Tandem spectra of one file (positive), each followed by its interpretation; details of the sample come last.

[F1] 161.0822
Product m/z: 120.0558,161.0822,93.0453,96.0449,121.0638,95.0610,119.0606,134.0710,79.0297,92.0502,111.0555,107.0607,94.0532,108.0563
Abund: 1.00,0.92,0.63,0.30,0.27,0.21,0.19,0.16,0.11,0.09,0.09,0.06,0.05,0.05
label: C6H6N3+ loss of C2H3N,C8H9N4+ (precursor),C5H5N2+ loss of C3H4N2,-,C6H7N3+•,C5H7N2+ loss of C3H2N2,C7H7N2+ loss of CH2N2,C7H8N3+ loss of HCN,C4H3N2+ loss of C4H6N2,C6H6N+ loss of C2H3N3,-,C6H7N2+ loss of C2H2N2,-,C5H6N3+ loss of C3H3N
Best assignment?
Composition C8H9N4+; not identified further. Estimated probability 1.00. RT 0.1 min.

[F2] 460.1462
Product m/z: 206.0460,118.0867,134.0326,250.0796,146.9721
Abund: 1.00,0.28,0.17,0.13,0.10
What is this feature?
Unassigned. RT 0.6 min.

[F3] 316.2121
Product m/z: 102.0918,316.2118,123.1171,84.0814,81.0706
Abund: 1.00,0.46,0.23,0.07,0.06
label: C5H12NO+,C16H30NO5+ (precursor),C9H15+,C5H10N+,C6H9+
Best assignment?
Likely formula C16H29NO5 ([M+H]+, ion C16H30NO5+). Class: Fatty Acyls. Estimated probability 0.91. RT 2.6 min.
Structure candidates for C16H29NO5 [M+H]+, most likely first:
  COC(=O)CCC(=O)OCCN1C(C)(C)CC(O)CC1(C)C: 11%
  CC1(C)CC(OC(=O)CCCC(=O)O)CC(C)(C)N1CCO (in silico): 3%
  COC(=O)CCC(=O)OC1CC(C)(C)N(CCO)C(C)(C)C1 (in silico): 3%
  not listed: 83%

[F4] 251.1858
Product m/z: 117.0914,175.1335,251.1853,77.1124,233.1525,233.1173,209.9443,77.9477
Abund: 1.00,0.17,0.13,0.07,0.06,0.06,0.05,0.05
label: C6H13O2+,C9H19O3+ loss of C3H8O2,C12H27O5+ (precursor),-,-,-,-,-
Annotation?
Likely formula C12H26O5 ([M+H]+, ion C12H27O5+). Class: Organooxygen compounds. Estimated probability 0.96. RT 3.3 min.
Structure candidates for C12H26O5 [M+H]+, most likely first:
  CC(O)COCC(C)OC(C)COCC(C)O: 29%
  Tetrapropylene glycol, CC(O)COC(C)COC(C)COC(C)CO: 18%
  CC(O)COC(C)COCC(C)OCC(C)O: 17%
  1-[2-[2-(2-hydroxypropoxy)propoxy]propoxy]propan-2-ol, CC(O)COCC(C)OCC(C)OCC(C)O: 9%
  3-[3-[3-(3-hydroxypropoxy)propoxy]propoxy]propan-1-ol, OCCCOCCCOCCCOCCCO: 9%
  not listed: 18%

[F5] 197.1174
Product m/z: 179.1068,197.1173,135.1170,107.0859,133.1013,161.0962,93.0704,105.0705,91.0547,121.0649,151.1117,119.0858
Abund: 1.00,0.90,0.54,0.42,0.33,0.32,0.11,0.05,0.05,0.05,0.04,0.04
label: C11H15O2+ loss of H2O,C11H17O3+ (precursor),C10H15+ loss of CH2O3,C8H11+ loss of C3H6O3,C10H13+ loss of CH2O2 + H2O,C11H13O+ loss of 2 H2O,C7H9+,C8H9+ loss of C3H8O3,C7H7+,C8H9O+ loss of C3H8O2,C10H15O+ loss of CH2O2,C9H11+ loss of C2H6O3
What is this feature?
[M+H]+ of Loliolide (C11H16O3); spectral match. CC1(C)CC(O)CC2(C)OC(=O)C=C12. Compound class: Benzofurans. RT 3.6 min.

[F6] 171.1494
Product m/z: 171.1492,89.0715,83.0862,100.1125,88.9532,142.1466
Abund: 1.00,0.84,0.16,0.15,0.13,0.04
label: C9H19N2O+ (precursor),C3H9N2O+ loss of C6H10,C6H11+ loss of C3H8N2O,C6H14N+ loss of C3H5NO,-,-
Best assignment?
Likely formula C9H18N2O ([M+H]+, ion C9H19N2O+). Estimated probability 0.93. RT 3.8 min.
Structure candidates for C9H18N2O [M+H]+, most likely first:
  2-amino-N-cyclohexylpropanamide, CC(N)C(=O)NC1CCCCC1: 6%
  2-(methylamino)-N-(1-methylcyclopentyl)acetamide, CNCC(=O)NC1(C)CCCC1: 4%
  1-Cyclohexyl-3-ethylurea, CCNC(=O)NC1CCCCC1: 4%
  not listed: 86%

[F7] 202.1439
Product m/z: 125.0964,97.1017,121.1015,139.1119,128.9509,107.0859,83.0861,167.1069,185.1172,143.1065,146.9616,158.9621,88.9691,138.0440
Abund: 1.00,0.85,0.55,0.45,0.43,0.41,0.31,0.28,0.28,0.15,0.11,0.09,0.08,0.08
label: C8H13O+ loss of C2H7NO2,C7H13+,C9H13+ loss of CH7NO3,C9H15O+ loss of CH5NO2,-,C8H11+ loss of C2H9NO3,C6H11+,C10H15O2+ loss of H2O + NH3,C10H17O3+ loss of NH3,C8H15O2+ loss of C2H5NO,-,-,-,-
Best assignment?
Likely formula C10H16O3 ([M+NH4]+, ion C10H20NO3+). Class: Lactones. Estimated probability 0.98. RT 3.9 min.
Structure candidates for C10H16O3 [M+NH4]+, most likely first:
  6-pentyloxane-2,4-dione, CCCCCC1CC(=O)CC(=O)O1: 6%
  4-pentan-2-yloxane-2,6-dione, CCCC(C)C1CC(=O)OC(=O)C1: 5%
  4-pentan-3-yloxane-2,6-dione, CCC(CC)C1CC(=O)OC(=O)C1: 5%
  4-pentyloxane-2,6-dione, CCCCCC1CC(=O)OC(=O)C1: 3%
  not listed: 81%

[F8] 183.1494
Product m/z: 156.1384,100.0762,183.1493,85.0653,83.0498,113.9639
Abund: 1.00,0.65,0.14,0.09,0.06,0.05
label: C9H18NO+ loss of HCN,C5H10NO+ loss of C5H9N,C10H19N2O+ (precursor),C5H9O+ loss of C5H10N2,C5H7O+,-
What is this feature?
Composition C10H19N2O+; not identified further. Estimated probability 0.99. RT 4.0 min.

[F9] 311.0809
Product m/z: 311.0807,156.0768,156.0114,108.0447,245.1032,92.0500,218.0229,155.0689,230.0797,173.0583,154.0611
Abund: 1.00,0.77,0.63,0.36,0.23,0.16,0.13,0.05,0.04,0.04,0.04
label: C12H15N4O4S+ (precursor),C6H10N3O2+ from *Nc1cc(OC)nc(OC)n1,C6H6NO2S+ from *S(=O)(=O)c1ccc(N)cc1,C6H6NO+,C12H13N4O2+ loss of H2O2S,C6H6N+ from *c1ccc(N)cc1,C6H8N3O4S+ from *S(=O)(=O)Nc1cc(OC)nc(OC)n1,-,-,-,C6H8N3O2+ from *Nc1cc(OC)nc(OC)n1
Best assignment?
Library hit: Sulfadimethoxine; C12H14N4O4S; [M+H]+; COc1cc(NS(=O)(=O)c2ccc(N)cc2)nc(OC)n1. (Benzenoids > Benzene and substituted derivatives). RT 4.0 min.

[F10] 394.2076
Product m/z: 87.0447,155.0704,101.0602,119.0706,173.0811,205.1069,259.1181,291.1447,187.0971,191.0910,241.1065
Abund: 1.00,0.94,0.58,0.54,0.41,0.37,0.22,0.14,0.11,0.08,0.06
label: C4H7O2+,C8H11O3+,C5H9O2+,C5H11O3+,C8H13O4+,C9H17O5+,C12H19O6+,C13H23O7+,C9H15O4+,C8H15O5+,-
Annotation?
Likely formula C17H28O9 ([M+NH4]+, ion C17H32NO9+). Class: Carboxylic acids and derivatives. Estimated probability 0.99. RT 4.5 min.

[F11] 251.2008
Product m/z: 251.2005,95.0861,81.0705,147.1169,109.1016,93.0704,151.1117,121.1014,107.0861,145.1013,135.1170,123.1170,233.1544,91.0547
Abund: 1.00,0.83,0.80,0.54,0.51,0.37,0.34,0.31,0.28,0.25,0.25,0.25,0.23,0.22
label: C16H27O2+ (precursor),C7H11+,C6H9+,C11H15+,C8H13+,C7H9+,C10H15O+,C9H13+,C8H11+,-,C10H15+,C9H15+,-,C7H7+
Which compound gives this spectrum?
Composition C16H27O2+; not identified further. Estimated probability 1.00. RT 4.5 min.

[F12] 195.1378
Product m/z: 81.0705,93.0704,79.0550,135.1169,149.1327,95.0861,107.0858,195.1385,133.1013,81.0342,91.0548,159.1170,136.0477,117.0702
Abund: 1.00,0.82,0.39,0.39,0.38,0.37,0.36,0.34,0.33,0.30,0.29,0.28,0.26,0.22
label: C6H9+,C7H9+,C6H7+,C10H15+ loss of C2H4O2,C11H17+ loss of CH2O2,C7H11+,C8H11+ loss of C4H8O2,C12H19O2+ (precursor),C10H13+ loss of C2H6O2,C5H5O+,C7H7+,C12H15+ loss of 2 H2O,-,C9H9+ loss of C3H10O2
What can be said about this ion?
Composition C12H19O2+; not identified further. Estimated probability 1.00. RT 4.6 min.

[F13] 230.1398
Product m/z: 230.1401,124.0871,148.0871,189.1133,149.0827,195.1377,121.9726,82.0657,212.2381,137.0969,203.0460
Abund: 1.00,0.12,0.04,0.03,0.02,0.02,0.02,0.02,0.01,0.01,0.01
label: C12H16N5+ (precursor),C6H10N3+,C8H10N3+ loss of C4H6N2,C10H13N4+ loss of C2H3N,C7H9N4+ loss of C5H7N,-,-,C5H8N+,-,-,-
What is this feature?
Composition C12H16N5+; not identified further. Class: Diazines. Estimated probability 0.99. RT 4.7 min.

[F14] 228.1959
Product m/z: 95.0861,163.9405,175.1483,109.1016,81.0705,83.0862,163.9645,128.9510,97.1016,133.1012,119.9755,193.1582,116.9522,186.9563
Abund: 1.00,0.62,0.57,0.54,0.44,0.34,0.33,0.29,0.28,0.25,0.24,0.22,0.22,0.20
label: C7H11+,-,C13H19+ loss of 2 H2O + NH3,C8H13+,C6H9+,C6H11+,-,-,C7H13+,C10H13+ loss of C3H13NO2,-,C13H21O+ loss of H2O + NH3,-,-
Best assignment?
Composition C13H26NO2+; not identified further. Class: Fatty Acyls. Estimated probability 1.00. RT 4.7 min.

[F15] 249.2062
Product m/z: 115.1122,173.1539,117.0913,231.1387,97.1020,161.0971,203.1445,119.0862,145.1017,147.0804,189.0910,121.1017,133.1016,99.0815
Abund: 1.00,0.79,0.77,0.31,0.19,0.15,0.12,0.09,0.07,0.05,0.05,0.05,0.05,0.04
label: C7H15O+,C10H21O2+ loss of C3H8O2,C6H13O2+,-,C7H13+,-,-,C9H11+,-,-,-,C9H13+,C10H13+,C6H11O+
Best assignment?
Likely formula C13H28O4 ([M+H]+, ion C13H29O4+). Class: Organooxygen compounds. Estimated probability 0.97. RT 4.7 min.

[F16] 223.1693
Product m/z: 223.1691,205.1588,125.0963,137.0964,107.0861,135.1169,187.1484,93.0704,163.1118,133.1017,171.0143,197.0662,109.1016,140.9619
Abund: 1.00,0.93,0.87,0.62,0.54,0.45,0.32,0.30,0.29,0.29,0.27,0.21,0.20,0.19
label: C14H23O2+ (precursor),C14H21O+ loss of H2O,C8H13O+ loss of C6H10O,C9H13O+ loss of C5H10O,C8H11+,C10H15+ loss of C4H8O2,C14H19+ loss of 2 H2O,C7H9+,C11H15O+ loss of C3H8O,C10H13+ loss of C4H10O2,-,-,C8H13+,-
What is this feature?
Composition C14H23O2+; not identified further. Estimated probability 1.00. RT 4.7 min.

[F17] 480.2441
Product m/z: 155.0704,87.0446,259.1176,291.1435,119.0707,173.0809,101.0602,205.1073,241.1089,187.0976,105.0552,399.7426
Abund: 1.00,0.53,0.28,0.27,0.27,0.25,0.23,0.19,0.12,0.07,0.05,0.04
label: C8H11O3+,C4H7O2+,C12H19O6+,C13H23O7+,C5H11O3+,C8H13O4+,C5H9O2+,C9H17O5+,-,C9H15O4+,C4H9O3+,-
Best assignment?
Likely formula C21H34O11 ([M+NH4]+, ion C21H38NO11+). Class: Carboxylic acids and derivatives. Estimated probability 0.99. RT 4.8 min.
Structure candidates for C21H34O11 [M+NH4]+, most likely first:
  COC(=O)CC(C)OC(=O)CC(C)OC(=O)CC(C)OC(=O)CC(C)OC(=O)CC(C)O (in silico): 18%
  not listed: 82%

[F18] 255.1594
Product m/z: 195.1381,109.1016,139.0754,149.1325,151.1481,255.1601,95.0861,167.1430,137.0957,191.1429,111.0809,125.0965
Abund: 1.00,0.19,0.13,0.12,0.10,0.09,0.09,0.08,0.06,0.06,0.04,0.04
label: C12H19O2+ loss of C2H4O2,C8H13+,C8H11O2+,C11H17+,C11H19+,C14H23O4+ (precursor),C7H11+,C11H19O+ loss of C3H4O3,C9H13O+,C13H19O+ loss of CH2O2 + H2O,C7H11O+,C8H13O+
What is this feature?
Composition C14H23O4+; not identified further. Estimated probability 0.99. RT 4.8 min.

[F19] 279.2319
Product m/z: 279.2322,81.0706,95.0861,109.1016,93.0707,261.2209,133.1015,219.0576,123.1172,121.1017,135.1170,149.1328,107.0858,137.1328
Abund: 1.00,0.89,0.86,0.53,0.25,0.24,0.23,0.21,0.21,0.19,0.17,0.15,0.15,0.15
label: C18H31O2+ (precursor),C6H9+,C7H11+,C8H13+,C7H9+,C18H29O+ loss of H2O,C10H13+,-,C9H15+,C9H13+,C10H15+,C11H17+,C8H11+,C10H17+
What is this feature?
[M+H]+ of C18H30O2. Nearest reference: FA 18:3; the fit is partial. Belongs to fatty acid. RT 4.9 min.

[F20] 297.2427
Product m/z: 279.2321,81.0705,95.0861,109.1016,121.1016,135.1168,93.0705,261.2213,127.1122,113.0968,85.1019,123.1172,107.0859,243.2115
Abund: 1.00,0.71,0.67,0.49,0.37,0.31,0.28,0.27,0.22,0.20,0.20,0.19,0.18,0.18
label: C18H31O2+ loss of H2O,C6H9+,C7H11+,C8H13+,C9H13+,C10H15+,C7H9+,C18H29O+ loss of 2 H2O,C8H15O+,C7H13O+,C6H13+,C9H15+,C8H11+,C18H27+ loss of 3 H2O
Identity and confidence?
Composition C18H33O3+; not identified further. Estimated probability 1.00. RT 4.9 min.

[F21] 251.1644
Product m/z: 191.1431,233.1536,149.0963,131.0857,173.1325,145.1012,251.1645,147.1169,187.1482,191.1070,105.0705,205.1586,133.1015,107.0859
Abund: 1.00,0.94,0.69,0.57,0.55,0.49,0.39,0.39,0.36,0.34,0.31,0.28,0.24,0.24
label: C13H19O+ loss of C2H4O2,C15H21O2+ loss of H2O,C10H13O+,C10H11+,C13H17+ loss of C2H6O3,C11H13+,C15H23O3+ (precursor),C11H15+,C14H19+ loss of CH2O2 + H2O,C12H15O2+ loss of C3H8O,C8H9+,C14H21O+ loss of CH2O2,C10H13+,C8H11+
What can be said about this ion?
Likely formula C15H22O3 ([M+H]+, ion C15H23O3+). Estimated probability 0.72. RT 4.9 min.

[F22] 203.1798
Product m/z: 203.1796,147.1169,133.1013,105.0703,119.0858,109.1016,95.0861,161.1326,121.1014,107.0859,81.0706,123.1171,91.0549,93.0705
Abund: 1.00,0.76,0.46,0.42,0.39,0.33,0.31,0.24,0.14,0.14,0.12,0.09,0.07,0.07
label: C15H23+ (precursor),C11H15+ loss of C4H8,C10H13+ loss of C5H10,C8H9+ loss of C7H14,C9H11+ loss of C6H12,C8H13+ loss of C7H10,C7H11+,C12H17+ loss of C3H6,C9H13+ loss of C6H10,C8H11+ loss of C7H12,C6H9+,C9H15+ loss of C6H8,C7H7+,C7H9+
Best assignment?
Composition C15H23+; not identified further. Estimated probability 1.00. RT 4.9 min.

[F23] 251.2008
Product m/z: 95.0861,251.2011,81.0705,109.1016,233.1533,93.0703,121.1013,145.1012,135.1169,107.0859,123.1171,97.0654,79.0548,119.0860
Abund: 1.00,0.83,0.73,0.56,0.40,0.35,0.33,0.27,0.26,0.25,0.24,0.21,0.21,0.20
label: C7H11+,C16H27O2+ (precursor),C6H9+,C8H13+,-,C7H9+,C9H13+,-,C10H15+,C8H11+,C9H15+,C6H9O+,C6H7+,C9H11+
Annotation?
Composition C16H27O2+; not identified further. Estimated probability 1.00. RT 4.9 min.

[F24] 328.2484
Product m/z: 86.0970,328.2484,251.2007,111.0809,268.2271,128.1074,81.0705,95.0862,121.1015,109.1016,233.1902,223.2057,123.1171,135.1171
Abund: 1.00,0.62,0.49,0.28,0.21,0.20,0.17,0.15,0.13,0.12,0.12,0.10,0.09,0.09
label: C5H12N+,C18H34NO4+ (precursor),C16H27O2+ loss of C2H7NO2,C7H11O+,C16H30NO2+ loss of C2H4O2,C7H14NO+,C6H9+,C7H11+,C9H13+,C8H13+,C16H25O+ loss of C2H9NO3,C15H27O+,C9H15+,C10H15+
Identity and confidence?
Composition C18H34NO4+; not identified further. Estimated probability 0.99. RT 4.9 min.

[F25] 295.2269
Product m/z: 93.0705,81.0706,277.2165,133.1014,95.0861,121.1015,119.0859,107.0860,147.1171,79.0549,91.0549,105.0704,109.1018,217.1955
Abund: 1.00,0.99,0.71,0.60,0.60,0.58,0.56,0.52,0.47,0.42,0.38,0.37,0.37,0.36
label: C7H9+,C6H9+,C18H29O2+ loss of H2O,C10H13+,C7H11+,C9H13+,C9H11+,C8H11+,C11H15+,C6H7+,C7H7+,C8H9+,C8H13+,C16H25+ loss of C2H6O3
Annotation?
Composition C18H31O3+; not identified further. Estimated probability 1.00. RT 5.0 min.

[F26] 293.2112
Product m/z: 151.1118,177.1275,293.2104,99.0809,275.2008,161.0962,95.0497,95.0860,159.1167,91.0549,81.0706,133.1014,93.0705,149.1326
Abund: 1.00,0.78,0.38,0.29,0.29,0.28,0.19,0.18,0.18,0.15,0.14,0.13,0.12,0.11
label: C10H15O+,C12H17O+,C18H29O3+ (precursor),C6H11O+,C18H27O2+ loss of H2O,C11H13O+,C6H7O+,C7H11+,C12H15+,C7H7+,C6H9+,C10H13+,C7H9+,C11H17+
Which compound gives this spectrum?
Composition C18H29O3+; not identified further. Estimated probability 1.00. RT 5.0 min.

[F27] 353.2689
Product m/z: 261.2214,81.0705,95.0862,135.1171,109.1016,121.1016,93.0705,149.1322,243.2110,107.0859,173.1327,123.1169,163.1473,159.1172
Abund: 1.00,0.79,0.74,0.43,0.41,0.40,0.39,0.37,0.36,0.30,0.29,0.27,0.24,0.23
label: C18H29O+ loss of C3H8O3,C6H9+,C7H11+,C10H15+,C8H13+,C9H13+,C7H9+,C11H17+,C18H27+,C8H11+,C13H17+,C9H15+,-,C12H15+
What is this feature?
Composition C21H37O4+; not identified further. Class: Fatty Acyls. Estimated probability 1.00. RT 5.0 min.

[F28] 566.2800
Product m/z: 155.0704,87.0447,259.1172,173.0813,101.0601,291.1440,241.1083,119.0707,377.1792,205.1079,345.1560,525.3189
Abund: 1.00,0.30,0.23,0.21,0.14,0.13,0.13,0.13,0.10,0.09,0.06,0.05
label: C8H11O3+,C4H7O2+,C12H19O6+,C8H13O4+,C5H9O2+,C13H23O7+,C12H17O5+,C5H11O3+,-,C9H17O5+,C16H25O8+,-
Best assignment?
Likely formula C25H40O13 ([M+NH4]+, ion C25H44NO13+). Class: Carboxylic acids and derivatives. Estimated probability 0.99. RT 5.1 min.
Structure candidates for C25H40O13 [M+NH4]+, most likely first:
  COC(=O)CC(C)OC(=O)CC(C)OC(=O)CC(C)OC(=O)CC(C)OC(=O)CC(C)OC(=O)CC(C)O (in silico): 16%
  not listed: 84%

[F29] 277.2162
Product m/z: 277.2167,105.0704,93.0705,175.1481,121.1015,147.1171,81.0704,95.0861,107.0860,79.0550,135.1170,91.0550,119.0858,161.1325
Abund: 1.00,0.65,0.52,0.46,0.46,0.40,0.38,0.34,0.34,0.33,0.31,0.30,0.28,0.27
label: C18H29O2+ (precursor),C8H9+,C7H9+,C13H19+,C9H13+,C11H15+,C6H9+,C7H11+,C8H11+,C6H7+,C10H15+,C7H7+,C9H11+,C12H17+
What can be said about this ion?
Composition C18H29O2+; not identified further. Estimated probability 1.00. RT 5.1 min.

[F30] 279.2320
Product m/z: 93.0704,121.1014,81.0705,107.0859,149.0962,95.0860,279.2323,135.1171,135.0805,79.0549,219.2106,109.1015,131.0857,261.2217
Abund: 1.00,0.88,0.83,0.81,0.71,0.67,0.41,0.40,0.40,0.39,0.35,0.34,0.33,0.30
label: C7H9+,C9H13+,C6H9+,C8H11+,C10H13O+,C7H11+,C18H31O2+ (precursor),C10H15+,C9H11O+,C6H7+,C16H27+ loss of C2H4O2,C8H13+,C10H11+,C18H29O+ loss of H2O
Which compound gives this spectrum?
Composition C18H31O2+; not identified further. Class: Fatty Acyls. Estimated probability 1.00. RT 5.2 min.

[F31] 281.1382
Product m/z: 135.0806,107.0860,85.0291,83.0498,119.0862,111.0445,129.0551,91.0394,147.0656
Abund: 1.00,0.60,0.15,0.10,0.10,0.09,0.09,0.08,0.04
label: C9H11O+,C8H11+,C4H5O2+,C5H7O+,C9H11+,C6H7O2+,C6H9O3+,C3H7O3+,C6H11O4+
Best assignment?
Composition C15H21O5+; not identified further. Estimated probability 0.99. RT 5.3 min.
Structure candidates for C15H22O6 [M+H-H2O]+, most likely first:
  Cc1ccc(C2OC(CO)C(O)C(C(O)CO)O2)cc1C: 9%
  Cc1ccc(C2OCC(O)C(C(O)C(O)CO)O2)c(C)c1: 5%
  not listed: 86%

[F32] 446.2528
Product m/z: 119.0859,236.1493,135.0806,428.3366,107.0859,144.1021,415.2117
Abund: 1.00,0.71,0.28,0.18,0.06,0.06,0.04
label: C9H11+,C10H22NO5+,C9H11O+,-,C8H11+,-,C24H31O6+ loss of CH5N
What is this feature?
Composition C25H36NO6+; not identified further. Estimated probability 1.00. RT 5.3 min.

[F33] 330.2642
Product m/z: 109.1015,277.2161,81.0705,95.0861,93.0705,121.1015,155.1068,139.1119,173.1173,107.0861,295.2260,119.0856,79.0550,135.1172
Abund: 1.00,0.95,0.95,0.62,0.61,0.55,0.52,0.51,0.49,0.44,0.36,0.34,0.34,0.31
label: C8H13+,C18H29O2+ loss of 2 H2O + NH3,C6H9+,C7H11+,C7H9+,C9H13+,C9H15O2+,C9H15O+,C9H17O3+,C8H11+,C18H31O3+ loss of H2O + NH3,C9H11+,C6H7+,C10H15+
Annotation?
Likely formula C18H32O4 ([M+NH4]+, ion C18H36NO4+). Estimated probability 0.95. RT 5.3 min.

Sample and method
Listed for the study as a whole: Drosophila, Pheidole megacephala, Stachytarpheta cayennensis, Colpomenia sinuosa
Acquired on: Q Exactive
Method: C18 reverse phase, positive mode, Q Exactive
Extract: methanol-water (7:3)
Latitude and longitude as deposited: 21.64 N, 158.06 W
Data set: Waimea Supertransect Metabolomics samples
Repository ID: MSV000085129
